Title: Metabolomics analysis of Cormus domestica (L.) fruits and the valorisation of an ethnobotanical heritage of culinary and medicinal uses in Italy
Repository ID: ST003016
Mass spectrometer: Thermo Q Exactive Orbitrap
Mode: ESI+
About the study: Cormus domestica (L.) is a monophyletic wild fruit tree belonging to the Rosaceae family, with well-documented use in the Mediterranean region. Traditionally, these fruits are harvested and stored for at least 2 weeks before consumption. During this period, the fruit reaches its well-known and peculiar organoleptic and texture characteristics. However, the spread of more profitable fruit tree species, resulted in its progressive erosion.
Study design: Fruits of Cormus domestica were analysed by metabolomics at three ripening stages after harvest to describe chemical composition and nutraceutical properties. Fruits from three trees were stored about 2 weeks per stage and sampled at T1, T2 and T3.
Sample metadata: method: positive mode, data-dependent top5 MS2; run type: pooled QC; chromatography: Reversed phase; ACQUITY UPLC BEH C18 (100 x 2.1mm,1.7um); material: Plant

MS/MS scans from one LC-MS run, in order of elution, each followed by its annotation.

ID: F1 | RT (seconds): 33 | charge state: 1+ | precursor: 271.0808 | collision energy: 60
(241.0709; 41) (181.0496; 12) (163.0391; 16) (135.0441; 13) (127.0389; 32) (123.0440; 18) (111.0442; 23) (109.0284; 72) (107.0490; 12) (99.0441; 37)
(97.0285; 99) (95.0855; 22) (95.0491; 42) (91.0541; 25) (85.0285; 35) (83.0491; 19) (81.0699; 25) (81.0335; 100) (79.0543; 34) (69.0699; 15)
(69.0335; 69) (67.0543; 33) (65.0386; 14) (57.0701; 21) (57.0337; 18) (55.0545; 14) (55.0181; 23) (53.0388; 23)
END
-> Fragments: 109.0284 C6H5O2+, 97.0285 C5H5O2+, 81.0335 C5H5O+, 69.0335 C4H5O+. Ion formula C12H15O7+; adduct and structure open.

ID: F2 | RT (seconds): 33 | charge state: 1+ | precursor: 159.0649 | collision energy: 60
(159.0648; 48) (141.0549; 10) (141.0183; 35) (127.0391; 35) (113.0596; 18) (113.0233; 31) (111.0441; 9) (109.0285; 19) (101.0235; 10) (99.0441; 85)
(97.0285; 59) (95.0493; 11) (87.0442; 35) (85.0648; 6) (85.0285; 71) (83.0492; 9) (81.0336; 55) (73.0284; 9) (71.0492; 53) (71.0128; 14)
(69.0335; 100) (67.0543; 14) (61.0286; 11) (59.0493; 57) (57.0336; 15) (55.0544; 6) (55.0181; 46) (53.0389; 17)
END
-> Assigned ions: 99.0441 C5H7O2+, 85.0285 C4H5O2+, 69.0335 C4H5O+. Ion C7H11O4+, likely [M+H]+ of C7H10O4; structure open.

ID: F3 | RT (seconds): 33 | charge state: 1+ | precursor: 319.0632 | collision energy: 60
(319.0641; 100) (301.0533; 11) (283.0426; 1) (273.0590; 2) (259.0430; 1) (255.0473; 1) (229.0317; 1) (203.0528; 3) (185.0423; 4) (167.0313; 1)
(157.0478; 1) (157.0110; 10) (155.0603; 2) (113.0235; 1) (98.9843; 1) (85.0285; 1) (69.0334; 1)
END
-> Ion C10H16NaO10+, likely [M+Na]+ of C10H16O10; structure open.
Possible structures for C10H16O10 [M+Na]+ (probability): O=C(O)CC(OCC1OC(O)C(O)C(O)C1O)C(=O)O (in silico) 0.06; O=CC(O)C(O)C(O)C(O)COC(=O)C(O)CC(=O)O (in silico) 0.05; O=C(O)CC(O)C(=O)OCC1OC(O)C(O)C(O)C1O 0.03; O=CC(OC(=O)C(O)CC(=O)O)C(O)C(O)C(O)CO 0.03; something else 0.83

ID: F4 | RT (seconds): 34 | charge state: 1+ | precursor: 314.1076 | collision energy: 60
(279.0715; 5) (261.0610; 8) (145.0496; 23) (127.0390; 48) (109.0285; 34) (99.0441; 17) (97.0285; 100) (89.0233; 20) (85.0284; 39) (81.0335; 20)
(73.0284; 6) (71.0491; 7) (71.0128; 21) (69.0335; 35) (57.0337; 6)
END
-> Ion C10H20NO10+, likely [M+NH4]+ of C10H16O10; structure open.
Possible structures for C10H16O10 [M+NH4]+ (probability): O=CC(OC(=O)C(O)CC(=O)O)C(O)C(O)C(O)CO 0.10; O=C(CC(O)C(=O)O)OCC1OC(O)C(O)C(O)C1O (in silico) 0.09; O=C(O)CC(O)C(=O)OCC1OC(O)C(O)C(O)C1O 0.07; something else 0.74

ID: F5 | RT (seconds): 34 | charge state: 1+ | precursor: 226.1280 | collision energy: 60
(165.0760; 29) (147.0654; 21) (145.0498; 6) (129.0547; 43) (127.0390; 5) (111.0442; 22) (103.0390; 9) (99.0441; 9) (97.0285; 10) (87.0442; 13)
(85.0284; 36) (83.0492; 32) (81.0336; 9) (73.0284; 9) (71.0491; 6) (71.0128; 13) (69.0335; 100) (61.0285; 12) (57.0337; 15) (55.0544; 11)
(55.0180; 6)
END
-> Ion C8H20NO6+, likely [M+NH4]+ of C8H16O6; structure open.
Possible structures for C8H16O6 [M+NH4]+ (probability): 6-ethenoxyhexane-1,2,3,4,5-pentol, C=COCC(O)C(O)C(O)C(O)CO 0.33; 5-(1,3-dioxolan-2-yl)pentane-1,2,3,4-tetrol, OCC(O)C(O)C(O)CC1OCCO1 0.04; something else 0.63

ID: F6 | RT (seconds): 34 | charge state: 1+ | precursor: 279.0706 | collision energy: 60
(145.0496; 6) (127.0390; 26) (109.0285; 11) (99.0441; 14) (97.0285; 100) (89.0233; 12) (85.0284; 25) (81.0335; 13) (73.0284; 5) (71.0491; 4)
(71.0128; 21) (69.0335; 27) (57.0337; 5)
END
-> Fragments: 127.0390 C6H7O3+, 97.0285 C5H5O2+, 69.0335 C4H5O+. Ion formula C10H15O9+; adduct and structure open.

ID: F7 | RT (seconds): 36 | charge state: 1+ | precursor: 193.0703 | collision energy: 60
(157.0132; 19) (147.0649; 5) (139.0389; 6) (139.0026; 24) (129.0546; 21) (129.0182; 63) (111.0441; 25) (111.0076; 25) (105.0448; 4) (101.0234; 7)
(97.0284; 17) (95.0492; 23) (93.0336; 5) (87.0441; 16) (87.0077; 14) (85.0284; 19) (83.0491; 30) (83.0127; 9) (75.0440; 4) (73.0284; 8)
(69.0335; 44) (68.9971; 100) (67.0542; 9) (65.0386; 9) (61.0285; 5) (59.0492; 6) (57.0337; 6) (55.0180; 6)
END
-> Ion C7H13O6+, likely [M+H]+ of C7H12O6; structure open.
Possible structures for C7H12O6 [M+H]+ (probability): Quinic acid, O=C(O)C1(O)CC(O)C(O)C(O)C1 0.18; 2-(3,4,5-trihydroxyoxan-2-yl)acetic acid, O=C(O)CC1OCC(O)C(O)C1O 0.04; 3,4,5-trihydroxy-6-methyloxane-2-carboxylic acid, CC1OC(C(=O)O)C(O)C(O)C1O 0.03; something else 0.75

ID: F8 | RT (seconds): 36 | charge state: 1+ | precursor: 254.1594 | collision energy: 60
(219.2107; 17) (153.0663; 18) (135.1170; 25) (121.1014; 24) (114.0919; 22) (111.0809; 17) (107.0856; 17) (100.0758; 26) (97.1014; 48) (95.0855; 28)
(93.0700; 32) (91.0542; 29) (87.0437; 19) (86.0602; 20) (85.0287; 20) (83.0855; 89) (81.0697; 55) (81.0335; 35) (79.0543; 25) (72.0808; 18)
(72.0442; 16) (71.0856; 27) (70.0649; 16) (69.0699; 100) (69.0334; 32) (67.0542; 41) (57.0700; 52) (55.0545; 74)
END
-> Ion formula probably C10H24NO6+.
